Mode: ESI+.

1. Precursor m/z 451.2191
70.065 (6, C4H8N+), 86.097 (12, C5H12N+), 120.081 (100, C8H10N+), 132.102 (22, C6H14NO2+), 177.102 (8, C10H13N2O+), 196.080 (5), 197.777 (5), 198.187 (5), 247.130 (9, C10H19N2O5+), 320.124 (19, C15H18N3O5+ (loss of C6H13NO2)), 383.023 (6)
Assignment: Likely formula C21H30N4O7 ([M+H]+, ion C21H31N4O7+). Estimated probability 0.94. tR 2.8 min.
Structure candidates for C21H30N4O7 [M+H]+, most likely first: CCC(C)C(NC(=O)C(CC(=O)O)NC(=O)CNC(=O)C(N)Cc1ccccc1)C(=O)O (in silico) (0.12); CC(C)CC(NC(=O)C(CC(=O)O)NC(=O)CNC(=O)C(N)Cc1ccccc1)C(=O)O (in silico) (0.03); something else (0.85)

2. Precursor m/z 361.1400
178.086 (9, C10H12NO2+ (loss of C8H9NO4)), 185.107 (5, C12H13N2+ (loss of C6H8O6)), 199.123 (7, C13H15N2+ (loss of C5H6O6)), 200.094 (6), 213.102 (6, C13H13N2O+ (loss of C5H8O5)), 227.118 (13, C14H15N2O+ (loss of C4H6O5)), 255.113 (41, C15H15N2O2+ (loss of C3H6O4)), 273.124 (100, C15H17N2O3+ (loss of C3H4O3)), 274.126 (10), 283.107 (38, C16H15N2O3+ (loss of C2H6O3)), 301.118 (51, C16H17N2O4+ (loss of C2H4O2)), 315.134 (13, C17H19N2O4+ (loss of CH2O2)), 333.145 (18, C17H21N2O5+ (loss of CO)), 343.129 (12, C18H19N2O5+ (loss of H2O)), 361.138 (29, C18H21N2O6+ (precursor))
Assignment: Likely formula C18H20N2O6 ([M+H]+, ion C18H21N2O6+). Estimated probability 0.97. tR 2.8 min.
Structure candidates for C18H20N2O6 [M+H]+, most likely first: CC1=C(CCC(=O)O)C(=Cc2[nH]c(C=O)c(C)c2CCC(=O)O)NC1=O (in silico) (0.09); Cc1c(-c2[nH]c(C=O)c(CCC(=O)O)c2C)[nH]c(C=O)c1CCC(=O)O (in silico) (0.03); Cc1c(C=O)[nH]c(-c2[nH]c(C=O)c(C)c2CCC(=O)O)c1CCC(=O)O (in silico) (0.03); something else (0.85)

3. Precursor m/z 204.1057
55.018 (4), 55.055 (18, C4H7+ (loss of C5H11NO2S)), 58.996 (23, C2H3S+ (loss of C7H15NO2)), 61.011 (3), 73.011 (12, C3H5S+ (loss of C6H13NO2)), 76.022 (17, C2H6NS+ (loss of C7H12O2)), 81.070 (53, C6H9+ (loss of C3H9NO2S)), 83.086 (10, C6H11+ (loss of C3H7NO2S)), 84.960 (9), 85.011 (3), 86.990 (23, C3H3OS+ (loss of C6H15NO)), 100.112 (100, C6H14N+ (loss of C3H4O2S)), 105.000 (16, C3H5O2S+ (loss of C6H13N)), 115.058 (17, C6H11S+ (loss of C3H7NO2)), 116.053 (3), 141.073 (7, C8H13S+ (loss of CH5NO2)), 158.100 (38, C8H16NS+ (loss of CH2O2)), 187.079 (91, C9H15O2S+ (loss of NH3)), 204.105 (33, C9H18NO2S+ (precursor))
Assignment: Composition C9H18NO2S+; not identified further. Estimated probability 1.00. tR 2.9 min.

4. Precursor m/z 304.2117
60.081 (9, C3H10N+), 70.065 (3), 85.029 (100, C4H5O2+), 97.101 (3), 103.039 (3), 125.096 (9, C8H13O+ (loss of C7H17NO4)), 145.049 (10, C6H9O4+ (loss of C9H21NO)), 227.129 (3), 245.138 (3), 304.212 (51, C15H30NO5+ (precursor))
Assignment: [M+H]+ of CAR 8:0;O, C15H29NO5 (rule-based lipid annotation). Only the carbons, unsaturation and extra oxygens of the chain are known. tR 2.9 min.

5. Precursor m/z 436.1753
58.996 (3), 70.066 (8, C4H8N+), 72.081 (7, C4H10N+), 76.022 (100, C2H6NS+), 84.045 (12, C4H6NO+), 116.017 (15, C4H6NOS+), 129.102 (3), 130.050 (11, C5H8NO3+), 140.107 (8, C8H14NO+), 142.032 (7, C6H8NOS+), 143.027 (7, C5H7N2OS+), 144.011 (11, C5H6NO2S+), 162.022 (56, C5H8NO3S+), 168.085 (6, C9H14NS+), 170.027 (4), 179.049 (50), 186.095 (20, C9H16NOS+), 204.105 (51, C9H18NO2S+), 225.123 (3), 232.101 (11, C10H18NO3S+), 233.059 (7), 245.059 (9, C9H13N2O4S+ (loss of C8H17NO4)), 271.110 (11, C12H19N2O3S+ (loss of C5H11NO5)), 289.122 (78, C12H21N2O4S+ (loss of C5H9NO4)), 361.143 (7, C15H25N2O6S+ (loss of C2H5NO2))
Assignment: Likely formula C17H29N3O8S ([M+H]+, ion C17H30N3O8S+). Estimated probability 0.95. tR 2.9 min.
Structure candidates for C17H29N3O8S [M+H]+, most likely first: CCCC(O)C(CC=O)SCC(NC(=O)CCC(N)C(=O)O)C(=O)NCC(=O)O (0.30); CCCCCC(O)C(=O)NC(CCC(=O)NC(CS)C(=O)NCC(=O)O)C(=O)O (in silico) (0.03); something else (0.67)

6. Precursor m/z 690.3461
68.000 (4), 70.065 (100, C4H8N+), 72.081 (9, C4H10N+), 81.022 (4), 169.134 (60, C9H17N2O+), 197.128 (26, C10H17N2O2+), 215.105 (7, C10H11N6+), 280.129 (17, C13H18N3O4+), 312.155 (27, C14H22N3O5+), 436.922 (5), 476.251 (11), 572.410 (6), 606.463 (5)
Assignment: Likely formula C32H47N7O10 ([M+H]+, ion C32H48N7O10+). Likely class: Carboxylic acids and derivatives. Estimated probability 0.96. tR 3.0 min.
Structure candidates for C32H47N7O10 [M+H]+, most likely first: CC(C)C(N)C(=O)NC(CC(=O)O)C(=O)N1CCCC1C(=O)NC(C(=O)NC(CC(N)=O)C(=O)NC(Cc1ccccc1)C(=O)O)C(C)C (in silico) (0.21); something else (0.79)

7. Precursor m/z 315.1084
70.065 (6, C4H8N+), 159.092 (38, C10H11N2+ (loss of C5H4N2O4)), 184.088 (28, C11H10N3+ (loss of C4H5NO4)), 216.114 (9, C12H14N3O+ (loss of C3HNO3)), 258.087 (43, C13H12N3O3+ (loss of C2H3NO)), 272.102 (7, C14H14N3O3+ (loss of HNCO)), 283.082 (37, C14H11N4O3+ (loss of CH4O)), 315.108 (100, C15H15N4O4+ (precursor))
Assignment: Likely formula C15H14N4O4 ([M+H]+, ion C15H15N4O4+). Estimated probability 0.97. tR 3.1 min.

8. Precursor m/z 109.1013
55.055 (6, C4H7+ (loss of C4H6)), 67.055 (100, C5H7+ (loss of C3H6)), 69.070 (3), 77.999 (8), 79.055 (17, C6H7+ (loss of C2H6)), 81.070 (48, C6H9+ (loss of C2H4)), 86.993 (6), 87.004 (33), 100.024 (3), 105.003 (10), 109.101 (94, C8H13+ (precursor))
Assignment: Composition C8H13+; not identified further. Estimated probability 1.00. tR 3.2 min.

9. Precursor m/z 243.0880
172.087 (18, C10H10N3+ (loss of C2HNO2)), 190.098 (1), 198.066 (3, C11H8N3O+ (loss of CH3NO)), 200.082 (5, C11H10N3O+ (loss of HNCO)), 216.077 (15, C11H10N3O2+ (loss of HCN)), 217.081 (1), 218.093 (1), 243.088 (100, C12H11N4O2+ (precursor))
Assignment: C12H10N4O2, seen as [M+H]+. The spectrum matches lumichrome, Cc1cc2nc3nc(O)nc(O)c3nc2cc1C (MSI level 2). tR 3.2 min.

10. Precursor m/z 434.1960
76.022 (29, C2H6NS+), 84.045 (6, C4H6NO+), 99.081 (14, C6H11O+), 109.101 (5, C8H13+), 127.112 (29, C8H15O+), 129.066 (3), 130.050 (6, C5H8NO3+), 144.011 (6, C5H6NO2S+), 159.084 (100, C8H15OS+), 162.022 (37, C5H8NO3S+), 179.048 (38), 202.126 (19, C10H20NOS+), 233.060 (11), 287.142 (70, C13H23N2O3S+ (loss of C5H9NO4)), 359.165 (14, C16H27N2O5S+ (loss of C2H5NO2))
Assignment: Likely formula C18H31N3O7S ([M+H]+, ion C18H32N3O7S+). Estimated probability 0.99. tR 3.3 min.
Structure candidates for C18H31N3O7S [M+H]+, most likely first: CCCCCC(=O)CCSCC(NC(=O)CCC(N)C(=O)O)C(=O)NCC(=O)O (in silico) (0.21); something else (0.79)

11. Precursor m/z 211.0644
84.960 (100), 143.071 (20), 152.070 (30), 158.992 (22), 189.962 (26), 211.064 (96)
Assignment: No annotation. tR 3.3 min.

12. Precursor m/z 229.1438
53.946 (4), 57.034 (6, C3H5O+ (loss of C9H16O3)), 57.995 (6), 59.995 (4), 67.055 (63, C5H7+ (loss of C7H14O4)), 70.065 (5), 78.050 (5), 83.086 (6, C6H11+ (loss of C6H10O4)), 84.960 (7), 109.101 (100, C8H13+ (loss of C4H8O4)), 125.139 (6), 127.033 (7), 155.107 (7, C9H15O2+ (loss of C3H6O2)), 165.809 (5), 173.117 (32, C9H17O3+ (loss of C3H4O)), 229.142 (55, C12H21O4+ (precursor))
Assignment: Likely formula C12H20O4 ([M+H]+, ion C12H21O4+). Estimated probability 0.96. tR 3.3 min.

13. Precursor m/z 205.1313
72.081 (3), 84.960 (12), 146.061 (3), 178.120 (74, C9H17NNaO+ (loss of HCN)), 205.131 (100, C10H18N2NaO+ (precursor))
Assignment: Likely formula C10H18N2O ([M+Na]+, ion C10H18N2NaO+). Estimated probability 0.99. tR 3.3 min.

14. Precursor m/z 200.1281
72.081 (4), 74.097 (21, C4H12N+ (loss of C6H6O3)), 95.086 (4), 96.081 (11, C6H10N+ (loss of C4H8O3)), 100.076 (7, C5H10NO+ (loss of C5H8O2)), 112.112 (28, C7H14N+ (loss of C3H4O3)), 128.951 (4), 136.112 (4, C9H14N+ (loss of CH2O2 + H2O)), 154.123 (100, C9H16NO+ (loss of CH2O2)), 155.127 (3), 155.975 (5), 158.117 (25, C8H16NO2+ (loss of C2H2O)), 176.981 (18), 177.957 (4), 179.042 (3), 200.128 (47, C10H18NO3+ (precursor))
Assignment: Likely formula C10H17NO3 ([M+H]+, ion C10H18NO3+). Estimated probability 0.97. tR 3.3 min.
Structure candidates for C10H17NO3 [M+H]+, most likely first: CC(=O)CC(C)=NC(C(=O)O)C(C)C (in silico) (0.15); something else (0.85)

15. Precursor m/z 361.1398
178.087 (11, C10H12NO2+ (loss of C8H9NO4)), 199.123 (10, C13H15N2+ (loss of C5H6O6)), 200.094 (4), 213.102 (10, C13H13N2O+ (loss of C5H8O5)), 227.119 (14, C14H15N2O+ (loss of C4H6O5)), 232.928 (4), 255.113 (38, C15H15N2O2+ (loss of C3H6O4)), 271.107 (3), 273.094 (4), 273.123 (100, C15H17N2O3+ (loss of C3H4O3)), 274.126 (4), 283.108 (39, C16H15N2O3+ (loss of C2H6O3)), 284.111 (4), 297.125 (4), 301.118 (52, C16H17N2O4+ (loss of C2H4O2)), 315.133 (11, C17H19N2O4+ (loss of CH2O2)), 333.147 (19), 343.129 (13, C18H19N2O5+ (loss of H2O)), 361.138 (33, C18H21N2O6+ (precursor))
Assignment: Likely formula C18H20N2O6 ([M+H]+, ion C18H21N2O6+). Estimated probability 0.97. tR 3.4 min.
Structure candidates for C18H20N2O6 [M+H]+, most likely first: CC1=C(CCC(=O)O)C(=Cc2[nH]c(C=O)c(C)c2CCC(=O)O)NC1=O (in silico) (0.09); Cc1c(-c2[nH]c(C=O)c(CCC(=O)O)c2C)[nH]c(C=O)c1CCC(=O)O (in silico) (0.03); Cc1c(C=O)[nH]c(-c2[nH]c(C=O)c(C)c2CCC(=O)O)c1CCC(=O)O (in silico) (0.03); something else (0.85)

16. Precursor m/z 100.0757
55.055 (100, C4H7+ (loss of CH3NO)), 56.965 (8), 57.070 (74, C4H9+ (loss of HNCO)), 58.961 (6), 59.061 (6), 72.081 (6, C4H10N+ (loss of CO)), 83.049 (75, C5H7O+ (loss of NH3)), 88.004 (5), 89.002 (3), 100.076 (85, C5H10NO+ (precursor))
Assignment: Composition C5H10NO+; not identified further. Estimated probability 1.00. tR 3.4 min.

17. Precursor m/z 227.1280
51.973 (6), 55.055 (7, C4H7+ (loss of C8H12O4)), 69.070 (65, C5H9+ (loss of C7H10O4)), 71.049 (29, C4H7O+ (loss of C8H12O3)), 79.054 (12, C6H7+ (loss of C6H12O4)), 81.070 (12, C6H9+ (loss of C6H10O4)), 93.070 (14, C7H9+ (loss of C5H10O4)), 95.085 (13, C7H11+ (loss of C5H8O4)), 99.045 (6, C5H7O2+ (loss of C7H12O2)), 107.085 (26, C8H11+ (loss of C4H8O4)), 109.065 (100, C7H9O+ (loss of C5H10O3)), 111.117 (32, C8H15+ (loss of C4H4O4)), 111.914 (6), 121.101 (100, C9H13+ (loss of C3H6O4)), 125.096 (13, C8H13O+ (loss of C4H6O3)), 131.086 (7, C10H11+ (loss of C2H8O4)), 135.081 (11, C9H11O+ (loss of C3H8O3)), 138.104 (8), 139.112 (33, C9H15O+ (loss of C3H4O3)), 149.096 (29, C10H13O+ (loss of C2H6O3)), 153.054 (13, C8H9O3+ (loss of C4H10O)), 153.091 (9, C9H13O2+ (loss of C3H6O2)), 167.107 (65, C10H15O2+ (loss of C2H4O2)), 177.091 (37, C11H13O2+ (loss of CH6O2)), 195.101 (31, C11H15O3+ (loss of CH4O)), 209.117 (27, C12H17O3+ (loss of H2O)), 227.128 (38, C12H19O4+ (precursor))
Assignment: Composition C12H19O4+; not identified further. Estimated probability 1.00. tR 3.4 min.

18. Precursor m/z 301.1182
210.091 (4, C14H12NO+ (loss of C2H5NO3)), 224.939 (3), 227.082 (11, C13H11N2O2+ (loss of C3H6O2)), 227.118 (15, C14H15N2O+ (loss of C2H2O3)), 240.090 (5), 242.104 (3), 255.113 (100, C15H15N2O2+ (loss of CH2O2)), 255.137 (5), 256.117 (5), 301.117 (5, C16H17N2O4+ (precursor))
Assignment: Likely formula C16H16N2O4 ([M+H]+, ion C16H17N2O4+). Estimated probability 0.80. tR 3.5 min.
Structure candidates for C16H16N2O4 [M+H]+, most likely first: C=CC1=C(C)C(=CC2=C(C)C(=CCC(=O)O)C(=O)N2)NC1=O (in silico) (0.05); C=CC1=C(C)C(=O)NC1=CC1=C(C)C(=CCC(=O)O)C(=O)N1 (in silico) (0.05); something else (0.90)

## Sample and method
Species: Mus musculus
Mass spectrometer: Q Exactive
Preparation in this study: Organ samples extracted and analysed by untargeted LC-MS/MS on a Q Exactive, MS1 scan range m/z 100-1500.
Sample metadata: sex: female; material: lung
Data set: ABX 3D Mouse Plates 22-28
